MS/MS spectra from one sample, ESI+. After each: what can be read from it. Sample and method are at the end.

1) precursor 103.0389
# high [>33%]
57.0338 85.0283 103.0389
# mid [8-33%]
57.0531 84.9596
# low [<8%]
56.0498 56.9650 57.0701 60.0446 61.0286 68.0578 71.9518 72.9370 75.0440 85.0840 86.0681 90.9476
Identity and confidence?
C4H7O3+; most likely C4H6O3 as [M+H]+. No structure assigned. Observed at 2.5 min.
Ranked candidates for C4H6O3 [M+H]+: Acetoacetic acid, CC(=O)CC(=O)O 0.09 | O=C1CC(O)CO1 0.06 | 3,4-dihydroxybut-3-en-2-one, CC(=O)C(O)=CO 0.05 | other 0.80
Peaks: m/z 57.0338 C3H5O+ (CH2O2 lost) | m/z 61.0286 C2H5O2+ (C2H2O lost) | m/z 75.0440 C3H7O2+ (CO lost) | m/z 85.0283 C4H5O2+ (H2O lost) | m/z 103.0389 precursor

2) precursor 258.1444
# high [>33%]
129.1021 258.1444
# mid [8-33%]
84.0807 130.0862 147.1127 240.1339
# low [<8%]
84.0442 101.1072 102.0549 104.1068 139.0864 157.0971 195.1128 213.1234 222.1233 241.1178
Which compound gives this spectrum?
Composition C11H20N3O4+; not identified further. Likely class: Carboxylic acids and derivatives. Observed at 2.5 min.
Peaks: m/z 84.0442 C4H6NO+ (C7H14N2O3 lost) | m/z 84.0807 C5H10N+ (C6H10N2O4 lost) | m/z 101.1072 C5H13N2+ (C6H7NO4 lost) | m/z 102.0549 C4H8NO2+ (C7H12N2O2 lost) | m/z 129.1021 C6H13N2O+ (C5H7NO3 lost) | m/z 130.0862 C6H12NO2+ (C5H8N2O2 lost) | m/z 147.1127 C6H15N2O2+ (C5H5NO2 lost) | m/z 157.0971 C7H13N2O2+ (C4H7NO2 lost) | m/z 195.1128 C10H15N2O2+ (CH5NO2 lost) | m/z 222.1233 C11H16N3O2+ (2 H2O lost) | m/z 240.1339 C11H18N3O3+ (H2O lost) | m/z 241.1178 C11H17N2O4+ (NH3 lost) | m/z 258.1444 precursor

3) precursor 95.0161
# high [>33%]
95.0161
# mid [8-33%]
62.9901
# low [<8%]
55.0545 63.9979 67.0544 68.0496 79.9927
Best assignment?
Composition C2H7O2S+; not identified further. Observed at 2.5 min.
Peaks: m/z 62.9901 CH3OS+ (CH4O lost) | m/z 95.0161 precursor

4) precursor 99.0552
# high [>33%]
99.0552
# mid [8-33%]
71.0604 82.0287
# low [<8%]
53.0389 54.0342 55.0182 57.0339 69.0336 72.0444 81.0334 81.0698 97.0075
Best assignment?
Composition C4H7N2O+; not identified further. Observed at 2.5 min.
Peaks: m/z 54.0342 C3H4N+ (CH3NO lost) | m/z 55.0182 C3H3O+ (CH4N2 lost) | m/z 71.0604 C3H7N2+ (CO lost) | m/z 72.0444 C3H6NO+ (HCN lost) | m/z 82.0287 C4H4NO+ (NH3 lost) | m/z 99.0552 precursor

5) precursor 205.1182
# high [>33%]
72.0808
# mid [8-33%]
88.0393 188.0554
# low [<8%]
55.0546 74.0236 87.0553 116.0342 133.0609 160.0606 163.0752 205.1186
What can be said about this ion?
Composition C8H17N2O4+; not identified further. Likely class: Carboxylic acids and derivatives. Observed at 2.6 min.
Peaks: m/z 72.0808 C4H10N+ (C4H7NO4 lost) | m/z 88.0393 C3H6NO2+ (C5H11NO2 lost) | m/z 116.0342 C4H6NO3+ (C4H11NO lost) | m/z 160.0606 C6H10NO4+ (C2H7N lost) | m/z 205.1186 precursor

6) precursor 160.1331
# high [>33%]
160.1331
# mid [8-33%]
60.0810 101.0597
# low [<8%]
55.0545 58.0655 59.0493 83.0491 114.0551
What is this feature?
Composition C8H18NO2+; not identified further. Observed at 2.6 min.
Peaks: m/z 55.0545 C4H7+ (C4H11NO2 lost) | m/z 60.0810 C3H10N+ (C5H8O2 lost) | m/z 83.0491 C5H7O+ (C3H11NO lost) | m/z 101.0597 C5H9O2+ (C3H9N lost) | m/z 160.1331 precursor

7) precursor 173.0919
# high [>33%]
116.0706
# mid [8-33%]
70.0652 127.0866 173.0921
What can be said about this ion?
Composition C7H13N2O3+; not identified further. May be an in-source fragment. Observed at 2.6 min.
Peaks: m/z 70.0652 C4H8N+ (C3H5NO3 lost) | m/z 116.0706 C5H10NO2+ (C2H3NO lost) | m/z 127.0866 C6H11N2O+ (CH2O2 lost) | m/z 173.0921 precursor

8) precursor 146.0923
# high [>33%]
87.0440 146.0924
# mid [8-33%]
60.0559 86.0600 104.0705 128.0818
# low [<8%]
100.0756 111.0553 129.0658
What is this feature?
[M+H]+, C5H11N3O2, NC(N)=NCCCC(=O)O, 4-guanidinobutanoic acid [level 2]. Belongs to Carboxylic acids and derivatives. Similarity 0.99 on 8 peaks. Observed at 2.6 min.
Peaks: m/z 86.0600 C4H8NO+ (CH4N2O lost) | m/z 87.0440 C4H7O2+ (piece *CCCC(=O)O) | m/z 104.0705 C4H10NO2+ (CH2N2 lost) | m/z 111.0553 C5H7N2O+ (H2O + NH3 lost) | m/z 128.0818 C5H10N3O+ (H2O lost) | m/z 129.0658 C5H9N2O2+ (NH3 lost) | m/z 146.0924 precursor

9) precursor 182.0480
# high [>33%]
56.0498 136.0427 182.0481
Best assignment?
Composition C5H12NO4S+; not identified further. May be an in-source fragment. Observed at 2.6 min.
Peaks: m/z 56.0498 C3H6N+ (C2H6O4S lost) | m/z 136.0427 C4H10NO2S+ (CH2O2 lost) | m/z 182.0481 precursor

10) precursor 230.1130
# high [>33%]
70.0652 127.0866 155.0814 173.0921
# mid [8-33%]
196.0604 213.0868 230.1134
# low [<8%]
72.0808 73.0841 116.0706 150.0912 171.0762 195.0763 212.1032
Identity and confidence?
Composition C9H16N3O4+; not identified further. Likely class: Carboxylic acids and derivatives. Observed at 2.6 min.
Peaks: m/z 70.0652 C4H8N+ (C5H8N2O4 lost) | m/z 72.0808 C4H10N+ (C5H6N2O4 lost) | m/z 127.0866 C6H11N2O+ (C3H5NO3 lost) | m/z 155.0814 C7H11N2O2+ (C2H5NO2 lost) | m/z 171.0762 C7H11N2O3+ (C2H5NO lost) | m/z 173.0921 C7H13N2O3+ (C2H3NO lost) | m/z 195.0763 C9H11N2O3+ (H2O + NH3 lost) | m/z 213.0868 C9H13N2O4+ (NH3 lost) | m/z 230.1134 precursor

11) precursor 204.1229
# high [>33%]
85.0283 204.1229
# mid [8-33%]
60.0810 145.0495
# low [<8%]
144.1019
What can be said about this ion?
Composition C9H18NO4+; not identified further. Likely class: Carboxylic acids and derivatives. Observed at 2.7 min.
Peaks: m/z 60.0810 C3H10N+ (C6H8O4 lost) | m/z 85.0283 C4H5O2+ (C5H13NO2 lost) | m/z 144.1019 C7H14NO2+ (C2H4O2 lost) | m/z 145.0495 C6H9O4+ (C3H9N lost) | m/z 204.1229 precursor

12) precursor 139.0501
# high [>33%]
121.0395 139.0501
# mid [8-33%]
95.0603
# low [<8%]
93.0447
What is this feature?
[M+H]+, C6H6N2O2, O=C(O)C=Cc1c[nH]cn1, Urocanic acid [level 2]. Belongs to Organoheterocyclic compounds / Azoles. Observed at 2.7 min.
Peaks: m/z 93.0447 C5H5N2+ (CH2O2 lost) | m/z 95.0603 C5H7N2+ (CO2 lost) | m/z 121.0395 C6H5N2O+ (H2O lost) | m/z 139.0501 precursor

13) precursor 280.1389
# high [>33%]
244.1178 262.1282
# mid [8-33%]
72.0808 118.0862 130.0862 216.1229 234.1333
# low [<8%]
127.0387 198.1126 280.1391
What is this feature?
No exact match. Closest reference: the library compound, CC(C)CC(NC(C=O)C(O)C(O)C(O)CO)C(=O)O ([M+H]+ 294.1547), shifted by -14.0157 (-CH2). Formula C11H21NO7, [M+H]+. The scaffold is a hypothesis. Observed at 2.7 min.
Peaks: m/z 72.0808 C4H10N+ | m/z 118.0862 C5H12NO2+ (C6H10O5 lost) | m/z 127.0387 C6H7O3+ (C5H15NO4 lost) | m/z 198.1126 C10H16NO3+ (CH6O4 lost) | m/z 216.1229 C10H18NO4+ (CH2O2 + H2O lost) | m/z 234.1333 C10H20NO5+ (CH2O2 lost) | m/z 244.1178 C11H18NO5+ (2 H2O lost) | m/z 262.1282 C11H20NO6+ (H2O lost) | m/z 280.1391 precursor

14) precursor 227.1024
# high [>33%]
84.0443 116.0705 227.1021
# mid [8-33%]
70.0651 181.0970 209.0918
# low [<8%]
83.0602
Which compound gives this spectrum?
[M+H]+ of PyroGlu-Pro (C10H14N2O4); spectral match. O=C1CCC(C(=O)N2CCCC2C(=O)O)N1. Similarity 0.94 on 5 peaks. Observed at 2.7 min.
Peaks: m/z 70.0651 C4H8N+ pyrrolinium (proline/pyrrolidine immonium) | m/z 84.0443 C4H6NO+ (piece *C1CCC(=O)N1) | m/z 116.0705 C5H10NO2+ (C5H5NO2 lost) | m/z 181.0970 C9H13N2O2+ (CH2O2 lost) | m/z 209.0918 C10H13N2O3+ (H2O lost) | m/z 227.1021 precursor

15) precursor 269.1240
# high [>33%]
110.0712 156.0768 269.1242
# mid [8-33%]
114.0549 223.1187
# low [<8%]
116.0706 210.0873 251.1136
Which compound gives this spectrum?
C11H16N4O4, seen as [M+H]+. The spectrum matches N-Acetyl-L-carnosine, CC(=O)NCCC(=O)NC(Cc1cnc[nH]1)C(=O)O (MSI level 2). Observed at 2.7 min.
Peaks: m/z 110.0712 C5H8N3+ histidine immonium | m/z 114.0549 C5H8NO2+ (piece *C(=O)CCNC(C)=O) | m/z 156.0768 C6H10N3O2+ (piece *NC(Cc1cnc[nH]1)C(=O)O) | m/z 210.0873 C9H12N3O3+ (piece *CCC(=O)NC(Cc1cnc[nH]1)C(=O)O) | m/z 223.1187 C10H15N4O2+ (CH2O2 lost) | m/z 251.1136 C11H15N4O3+ (H2O lost) | m/z 269.1242 precursor

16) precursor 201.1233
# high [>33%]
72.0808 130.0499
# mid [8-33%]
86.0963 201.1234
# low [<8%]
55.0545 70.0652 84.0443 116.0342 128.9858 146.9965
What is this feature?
Composition C9H17N2O3+; not identified further. Likely class: Carboxylic acids and derivatives. Observed at 2.7 min.
Peaks: m/z 55.0545 C4H7+ (C5H10N2O3 lost) | m/z 72.0808 C4H10N+ (C5H7NO3 lost) | m/z 84.0443 C4H6NO+ (C5H11NO2 lost) | m/z 86.0963 C5H12N+ (C4H5NO3 lost) | m/z 130.0499 C5H8NO3+ (C4H9N lost) | m/z 201.1234 precursor

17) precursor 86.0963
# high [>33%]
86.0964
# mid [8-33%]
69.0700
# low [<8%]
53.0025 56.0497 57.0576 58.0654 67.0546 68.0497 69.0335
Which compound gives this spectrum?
Composition C5H12N+; not identified further. May be an in-source fragment. Observed at 2.7 min.
Peaks: m/z 56.0497 C3H6N+ (C2H6 lost) | m/z 58.0654 C3H8N+ (C2H4 lost) | m/z 69.0700 C5H9+ (NH3 lost) | m/z 86.0964 precursor

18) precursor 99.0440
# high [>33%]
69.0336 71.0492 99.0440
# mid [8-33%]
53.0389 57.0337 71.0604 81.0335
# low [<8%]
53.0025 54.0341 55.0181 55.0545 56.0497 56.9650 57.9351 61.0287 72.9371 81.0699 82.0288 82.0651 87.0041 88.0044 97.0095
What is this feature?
Composition C5H7O2+; not identified further. Observed at 2.7 min.
Peaks: m/z 53.0389 C4H5+ (CH2O2 lost) | m/z 55.0181 C3H3O+ (C2H4O lost) | m/z 57.0337 C3H5O+ (C2H2O lost) | m/z 69.0336 C4H5O+ (CH2O lost) | m/z 71.0492 C4H7O+ (CO lost) | m/z 81.0335 C5H5O+ (H2O lost) | m/z 99.0440 precursor

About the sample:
Sample origin: Homo sapiens
Preparation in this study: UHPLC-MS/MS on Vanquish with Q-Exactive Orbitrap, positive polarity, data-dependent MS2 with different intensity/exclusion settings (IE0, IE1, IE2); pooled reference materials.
Run details: method: LC-MS/MS positive, data-dependent MS2 setting IE0; material: vaginal fluid
Project: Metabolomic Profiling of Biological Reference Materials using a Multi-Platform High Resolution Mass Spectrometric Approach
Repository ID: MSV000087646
